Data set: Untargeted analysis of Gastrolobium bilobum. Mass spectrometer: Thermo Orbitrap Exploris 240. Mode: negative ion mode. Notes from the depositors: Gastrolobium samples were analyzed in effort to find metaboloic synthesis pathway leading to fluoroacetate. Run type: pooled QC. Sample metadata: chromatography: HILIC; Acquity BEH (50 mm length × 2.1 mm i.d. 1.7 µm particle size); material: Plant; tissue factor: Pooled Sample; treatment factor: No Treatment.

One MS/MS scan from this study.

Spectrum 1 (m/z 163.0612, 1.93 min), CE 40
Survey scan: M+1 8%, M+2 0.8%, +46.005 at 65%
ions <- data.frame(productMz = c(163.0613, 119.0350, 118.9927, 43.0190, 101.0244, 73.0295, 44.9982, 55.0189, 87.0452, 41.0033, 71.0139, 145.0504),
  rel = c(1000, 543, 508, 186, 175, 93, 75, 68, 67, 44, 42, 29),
  assignment = c("C6H11O5- precursor", "C4H7O4- (loss of C2H4O)", NA, "C2H3O- (loss of C4H8O4)", "C4H5O3- (loss of C2H6O2)", "C3H5O2- (loss of C3H6O3)", "CHO2- (loss of C5H10O3)", "C3H3O- (loss of C3H8O4)", "C4H7O2- (loss of C2H4O3)", "C2HO- (loss of C4H10O4)", "C3H3O2- (loss of C3H8O3)", "C6H9O4- (loss of H2O)"))
Annotation: Composition C6H11O5-; not identified further.
